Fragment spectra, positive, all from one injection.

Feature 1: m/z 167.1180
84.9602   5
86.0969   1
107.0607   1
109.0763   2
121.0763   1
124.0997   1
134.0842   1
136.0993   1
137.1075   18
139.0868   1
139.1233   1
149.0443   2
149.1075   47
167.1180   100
Ion formula C9H15N2O+; adduct and structure open. Confidence 0.99. tR 6.1 min.
Peak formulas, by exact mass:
- m/z 167.1180 precursor
- m/z 149.1075 C9H13N2+ (loss of H2O)
- m/z 137.1075 C8H13N2+ (loss of CH2O)
- m/z 109.0763 C6H9N2+ (loss of C3H6O)

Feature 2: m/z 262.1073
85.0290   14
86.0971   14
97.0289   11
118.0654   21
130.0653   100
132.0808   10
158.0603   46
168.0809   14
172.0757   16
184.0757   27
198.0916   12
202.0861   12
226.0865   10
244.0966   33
Ion formula C14H16NO4+; adduct and structure open. Confidence 1.00. tR 6.2 min.
Peak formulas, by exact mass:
- m/z 226.0865 C14H12NO2+ (loss of 2 H2O)
- m/z 198.0916 C13H12NO+ (loss of CH2O2 + H2O)
- m/z 184.0757 C12H10NO+ (loss of C2H6O3)
- m/z 172.0757 C11H10NO+ (loss of C3H6O3)
- m/z 168.0809 C12H10N+ (loss of C2H6O4)
- m/z 158.0603 C10H8NO+
- m/z 132.0808 C9H10N+
- m/z 130.0653 C9H8N+
- m/z 118.0654 C8H8N+
- m/z 97.0289 C5H5O2+
- m/z 85.0290 C4H5O2+
Candidates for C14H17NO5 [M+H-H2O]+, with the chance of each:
- 0.19 iglu#1, OCC1OC(n2ccc3ccccc32)C(O)C(O)C1O
- 0.05 2-(1H-indol-3-ylmethyl)oxane-2,3,4,5-tetrol, OC1COC(O)(Cc2c[nH]c3ccccc23)C(O)C1O
- 0.76 not listed

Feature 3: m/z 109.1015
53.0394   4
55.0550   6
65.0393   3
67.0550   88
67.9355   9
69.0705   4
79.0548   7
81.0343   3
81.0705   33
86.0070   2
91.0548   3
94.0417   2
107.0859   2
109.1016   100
Ion formula C8H13+; adduct and structure open. Confidence 1.00. tR 6.3 min.
Peak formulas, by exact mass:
- m/z 109.1016 precursor
- m/z 81.0705 C6H9+ (loss of C2H4)
- m/z 79.0548 C6H7+ (loss of C2H6)
- m/z 69.0705 C5H9+ (loss of C3H4)
- m/z 67.0550 C5H7+ (loss of C3H6)
- m/z 55.0550 C4H7+ (loss of C4H6)
- m/z 53.0394 C4H5+ (loss of C4H8)

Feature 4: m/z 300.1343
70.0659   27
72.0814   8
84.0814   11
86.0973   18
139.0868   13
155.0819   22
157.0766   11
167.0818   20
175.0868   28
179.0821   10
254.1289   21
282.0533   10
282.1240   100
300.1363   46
C16H18N3O3+; most likely C16H17N3O3 as [M+H]+. No structure assigned. Confidence 0.95. tR 6.3 min.
Peak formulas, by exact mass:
- m/z 300.1363 precursor
- m/z 282.1240 C16H16N3O2+ (loss of H2O)
- m/z 254.1289 C15H16N3O+ (loss of CH2O2)
- m/z 179.0821 C9H11N2O2+
- m/z 175.0868 C10H11N2O+
- m/z 167.0818 C8H11N2O2+
- m/z 157.0766 C10H9N2+
- m/z 155.0819 C7H11N2O2+
- m/z 139.0868 C7H11N2O+
- m/z 86.0973 C5H12N+
- m/z 84.0814 C5H10N+
- m/z 72.0814 C4H10N+
- m/z 70.0659 C4H8N+
Candidates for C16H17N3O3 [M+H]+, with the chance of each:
- 0.52 O=C1C2CC3(O)c4ccccc4NC3N2C(=O)C2CCCN12
- 0.48 not listed

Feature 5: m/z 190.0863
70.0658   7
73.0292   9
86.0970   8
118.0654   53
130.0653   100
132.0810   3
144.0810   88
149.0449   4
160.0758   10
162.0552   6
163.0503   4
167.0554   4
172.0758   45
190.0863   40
C11H12NO2+; most likely C11H11NO2 as [M+H]+. No structure assigned. Confidence 0.89. tR 6.3 min.
Peak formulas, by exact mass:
- m/z 190.0863 precursor
- m/z 172.0758 C11H10NO+ (loss of H2O)
- m/z 162.0552 C9H8NO2+ (loss of C2H4)
- m/z 160.0758 C10H10NO+ (loss of CH2O)
- m/z 144.0810 C10H10N+ (loss of CH2O2)
- m/z 130.0653 C9H8N+ (loss of C2H4O2)
- m/z 118.0654 C8H8N+ (loss of C3H4O2)
- m/z 73.0292 C3H5O2+
- m/z 70.0658 C4H8N+
Candidates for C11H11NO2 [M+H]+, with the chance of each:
- 0.16 2-hydroxy-3-(1H-indol-3-yl)propanal, O=CC(O)Cc1c[nH]c2ccccc12
- 0.05 2-hydroxy-3-(1H-indol-2-yl)propanal, O=CC(O)Cc1cc2ccccc2[nH]1
- 0.79 not listed

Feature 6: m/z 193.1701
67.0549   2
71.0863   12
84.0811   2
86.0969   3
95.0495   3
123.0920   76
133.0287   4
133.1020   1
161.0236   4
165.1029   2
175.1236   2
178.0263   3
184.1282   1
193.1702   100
Ion formula C12H21N2+; adduct and structure open. Confidence 1.00. tR 6.4 min.
Peak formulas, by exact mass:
- m/z 193.1702 precursor
- m/z 123.0920 C7H11N2+ (loss of C5H10)
- m/z 71.0863 C5H11+

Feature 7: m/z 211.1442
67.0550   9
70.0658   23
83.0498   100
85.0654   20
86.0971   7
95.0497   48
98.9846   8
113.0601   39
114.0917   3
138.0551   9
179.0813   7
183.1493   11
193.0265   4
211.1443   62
Ion formula C11H19N2O2+; adduct and structure open. Confidence 1.00. tR 6.4 min.
Peak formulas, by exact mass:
- m/z 211.1443 precursor
- m/z 183.1493 C10H19N2O+ (loss of CO)
- m/z 138.0551 C7H8NO2+ (loss of C4H11N)
- m/z 113.0601 C6H9O2+ (loss of C5H10N2)
- m/z 95.0497 C6H7O+
- m/z 86.0971 C5H12N+
- m/z 85.0654 C5H9O+
- m/z 83.0498 C5H7O+
- m/z 70.0658 C4H8N+
- m/z 67.0550 C5H7+

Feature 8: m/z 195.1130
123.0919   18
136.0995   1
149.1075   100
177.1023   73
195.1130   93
Ion formula C10H15N2O2+; adduct and structure open. Confidence 0.99. tR 6.4 min.
Peak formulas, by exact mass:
- m/z 195.1130 precursor
- m/z 177.1023 C10H13N2O+ (loss of H2O)
- m/z 149.1075 C9H13N2+ (loss of CH2O2)
- m/z 123.0919 C7H11N2+ (loss of C3H4O2)
Candidates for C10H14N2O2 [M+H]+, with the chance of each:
- 0.11 3-ethyl-4-(1H-imidazol-5-ylmethyl)oxolan-2-one, CCC1C(=O)OCC1Cc1cnc[nH]1
- 0.07 Laccarin, CC(O)=C1C(O)=NC2C1=NCCC2C
- 0.04 3-(4,5,6,7-tetrahydro-1H-benzimidazol-2-yl)propanoic acid, O=C(O)CCc1nc2c([nH]1)CCCC2
- 0.78 not listed

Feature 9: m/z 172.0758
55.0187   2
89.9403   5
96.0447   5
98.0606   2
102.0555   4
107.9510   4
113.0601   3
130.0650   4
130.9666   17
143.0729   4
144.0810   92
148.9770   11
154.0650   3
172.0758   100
Ion formula C11H10NO+; adduct and structure open. Confidence 0.93. tR 6.4 min.
Peak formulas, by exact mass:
- m/z 172.0758 precursor
- m/z 144.0810 C10H10N+ (loss of CO)
- m/z 130.0650 C9H8N+ (loss of C2H2O)
- m/z 96.0447 C5H6NO+ (loss of C6H4)

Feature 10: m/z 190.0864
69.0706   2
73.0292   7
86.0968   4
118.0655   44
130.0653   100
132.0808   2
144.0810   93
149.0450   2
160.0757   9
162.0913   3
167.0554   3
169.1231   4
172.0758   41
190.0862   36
C11H12NO2+; most likely C11H11NO2 as [M+H]+. No structure assigned. Confidence 0.90. tR 6.5 min.
Peak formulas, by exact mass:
- m/z 190.0862 precursor
- m/z 172.0758 C11H10NO+ (loss of H2O)
- m/z 160.0757 C10H10NO+ (loss of CH2O)
- m/z 144.0810 C10H10N+ (loss of CH2O2)
- m/z 130.0653 C9H8N+ (loss of C2H4O2)
- m/z 118.0655 C8H8N+ (loss of C3H4O2)
- m/z 73.0292 C3H5O2+
Candidates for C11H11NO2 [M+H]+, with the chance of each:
- 0.16 2-hydroxy-3-(1H-indol-3-yl)propanal, O=CC(O)Cc1c[nH]c2ccccc12
- 0.05 2-hydroxy-3-(1H-indol-2-yl)propanal, O=CC(O)Cc1cc2ccccc2[nH]1
- 0.79 not listed

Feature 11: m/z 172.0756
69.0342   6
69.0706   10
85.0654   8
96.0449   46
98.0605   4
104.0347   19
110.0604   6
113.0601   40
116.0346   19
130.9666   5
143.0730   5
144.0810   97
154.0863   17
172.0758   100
Ion formula C11H10NO+; adduct and structure open. Confidence 0.98. tR 6.6 min.
Peak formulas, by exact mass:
- m/z 172.0758 precursor
- m/z 144.0810 C10H10N+ (loss of CO)
- m/z 96.0449 C5H6NO+ (loss of C6H4)
- m/z 69.0342 C4H5O+

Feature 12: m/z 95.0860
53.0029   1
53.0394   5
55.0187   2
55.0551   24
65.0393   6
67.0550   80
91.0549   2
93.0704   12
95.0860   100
Ion formula C7H11+; adduct and structure open. Confidence 1.00. tR 6.6 min.
Peak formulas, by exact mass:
- m/z 95.0860 precursor
- m/z 67.0550 C5H7+ (loss of C2H4)
- m/z 65.0393 C5H5+ (loss of C2H6)
- m/z 55.0551 C4H7+ (loss of C3H4)
- m/z 53.0394 C4H5+ (loss of C3H6)
Candidates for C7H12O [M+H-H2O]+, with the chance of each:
- 0.13 2E,4Z-Heptadien-1-ol, CCC=CC=CCO
- 0.87 not listed

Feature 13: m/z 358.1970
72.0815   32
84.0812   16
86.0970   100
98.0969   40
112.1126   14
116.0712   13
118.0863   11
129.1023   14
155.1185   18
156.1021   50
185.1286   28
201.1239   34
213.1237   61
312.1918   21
C16H28N3O6+; most likely C16H27N3O6 as [M+H]+. No structure assigned. Confidence 0.96. tR 6.6 min.
Peak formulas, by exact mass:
- m/z 213.1237 C10H17N2O3+
- m/z 201.1239 C9H17N2O3+
- m/z 185.1286 C9H17N2O2+
- m/z 156.1021 C8H14NO2+
- m/z 155.1185 C8H15N2O+
- m/z 129.1023 C6H13N2O+
- m/z 118.0863 C5H12NO2+
- m/z 116.0712 C5H10NO2+
- m/z 112.1126 C7H14N+
- m/z 98.0969 C6H12N+
- m/z 86.0970 C5H12N+
- m/z 84.0812 C5H10N+
- m/z 72.0815 C4H10N+

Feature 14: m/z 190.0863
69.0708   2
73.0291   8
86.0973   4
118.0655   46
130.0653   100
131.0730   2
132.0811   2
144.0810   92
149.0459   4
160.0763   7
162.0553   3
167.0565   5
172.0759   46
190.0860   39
C11H12NO2+; most likely C11H11NO2 as [M+H]+. No structure assigned. Confidence 0.90. tR 6.6 min.
Peak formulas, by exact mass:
- m/z 190.0860 precursor
- m/z 172.0759 C11H10NO+ (loss of H2O)
- m/z 160.0763 C10H10NO+ (loss of CH2O)
- m/z 144.0810 C10H10N+ (loss of CH2O2)
- m/z 130.0653 C9H8N+ (loss of C2H4O2)
- m/z 118.0655 C8H8N+ (loss of C3H4O2)
- m/z 73.0291 C3H5O2+
Candidates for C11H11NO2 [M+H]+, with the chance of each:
- 0.16 2-hydroxy-3-(1H-indol-3-yl)propanal, O=CC(O)Cc1c[nH]c2ccccc12
- 0.05 2-hydroxy-3-(1H-indol-2-yl)propanal, O=CC(O)Cc1cc2ccccc2[nH]1
- 0.79 not listed

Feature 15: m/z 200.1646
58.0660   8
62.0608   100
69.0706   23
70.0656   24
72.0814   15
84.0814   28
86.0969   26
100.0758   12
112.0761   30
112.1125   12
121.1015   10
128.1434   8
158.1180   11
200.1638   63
Unassigned. tR 6.7 min.

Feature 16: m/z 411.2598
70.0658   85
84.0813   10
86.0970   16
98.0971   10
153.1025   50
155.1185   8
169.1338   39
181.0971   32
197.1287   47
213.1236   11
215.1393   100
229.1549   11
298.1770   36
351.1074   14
C20H35N4O5+; most likely C20H34N4O5 as [M+H]+. No structure assigned. Confidence 0.97. tR 6.7 min.
Peak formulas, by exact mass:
- m/z 298.1770 C14H24N3O4+
- m/z 229.1549 C11H21N2O3+
- m/z 215.1393 C10H19N2O3+
- m/z 213.1236 C10H17N2O3+
- m/z 197.1287 C10H17N2O2+
- m/z 181.0971 C9H13N2O2+
- m/z 169.1338 C9H17N2O+
- m/z 155.1185 C8H15N2O+
- m/z 153.1025 C8H13N2O+
- m/z 98.0971 C6H12N+
- m/z 86.0970 C5H12N+
- m/z 84.0813 C5H10N+
- m/z 70.0658 C4H8N+

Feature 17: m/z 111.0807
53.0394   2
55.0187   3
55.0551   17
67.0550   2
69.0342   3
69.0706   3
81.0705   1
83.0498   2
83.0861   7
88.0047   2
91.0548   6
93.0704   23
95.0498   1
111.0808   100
Ion formula C7H11O+; adduct and structure open. Possibly formed in the source. Confidence 1.00. tR 6.7 min.
Peak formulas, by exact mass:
- m/z 111.0808 precursor
- m/z 95.0498 C6H7O+ (loss of CH4)
- m/z 93.0704 C7H9+ (loss of H2O)
- m/z 83.0861 C6H11+ (loss of CO)
- m/z 83.0498 C5H7O+ (loss of C2H4)
- m/z 81.0705 C6H9+ (loss of CH2O)
- m/z 69.0706 C5H9+ (loss of C2H2O)
- m/z 69.0342 C4H5O+ (loss of C3H6)
- m/z 67.0550 C5H7+ (loss of C2H4O)
- m/z 55.0551 C4H7+ (loss of C3H4O)
- m/z 55.0187 C3H3O+ (loss of C4H8)
- m/z 53.0394 C4H5+ (loss of C3H6O)

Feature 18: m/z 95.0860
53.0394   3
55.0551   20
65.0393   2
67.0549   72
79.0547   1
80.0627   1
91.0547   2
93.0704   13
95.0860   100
Ion formula C7H11+; adduct and structure open. Confidence 1.00. tR 6.8 min.
Peak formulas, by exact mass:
- m/z 95.0860 precursor
- m/z 67.0549 C5H7+ (loss of C2H4)
- m/z 55.0551 C4H7+ (loss of C3H4)
Candidates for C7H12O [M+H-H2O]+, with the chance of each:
- 0.13 2E,4Z-Heptadien-1-ol, CCC=CC=CCO
- 0.87 not listed

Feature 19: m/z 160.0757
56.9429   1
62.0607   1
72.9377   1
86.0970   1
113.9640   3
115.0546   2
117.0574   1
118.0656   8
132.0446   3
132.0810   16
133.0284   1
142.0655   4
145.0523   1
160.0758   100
Ion formula C10H10NO+; adduct and structure open. Confidence 1.00. tR 6.8 min.
Peak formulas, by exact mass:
- m/z 160.0758 precursor
- m/z 142.0655 C10H8N+ (loss of H2O)
- m/z 132.0810 C9H10N+ (loss of CO)
- m/z 132.0446 C8H6NO+ (loss of C2H4)
- m/z 118.0656 C8H8N+ (loss of C2H2O)
- m/z 115.0546 C9H7+ (loss of CH3NO)

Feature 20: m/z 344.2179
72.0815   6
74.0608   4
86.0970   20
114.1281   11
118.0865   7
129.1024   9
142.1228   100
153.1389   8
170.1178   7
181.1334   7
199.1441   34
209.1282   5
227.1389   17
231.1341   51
Ion formula C16H30N3O5+; adduct and structure open. Confidence 0.96. tR 6.9 min.
Peak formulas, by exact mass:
- m/z 231.1341 C10H19N2O4+
- m/z 199.1441 C10H19N2O2+
- m/z 181.1334 C10H17N2O+
- m/z 170.1178 C9H16NO2+
- m/z 153.1389 C9H17N2+
- m/z 142.1228 C8H16NO+
- m/z 129.1024 C6H13N2O+
- m/z 118.0865 C5H12NO2+
- m/z 114.1281 C7H16N+
- m/z 86.0970 C5H12N+
- m/z 74.0608 C3H8NO+
- m/z 72.0815 C4H10N+

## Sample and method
Organism or sample type: Caenorhabditis elegans
Mass spectrometer: Q Exactive HF
Preparation in this study: Methanol extraction of lyophilized worm pellets or spent medium; Vanquish UHPLC, Hypersil GOLD C18, water-acetonitrile with 0.1% formic acid; Q Exactive HF, positive mode, MS2 acquisition.
Method: MS2 acquisition: top5
Material: spent medium (exo-metabolome)
Genotype: glo-1 null mutant
Dataset: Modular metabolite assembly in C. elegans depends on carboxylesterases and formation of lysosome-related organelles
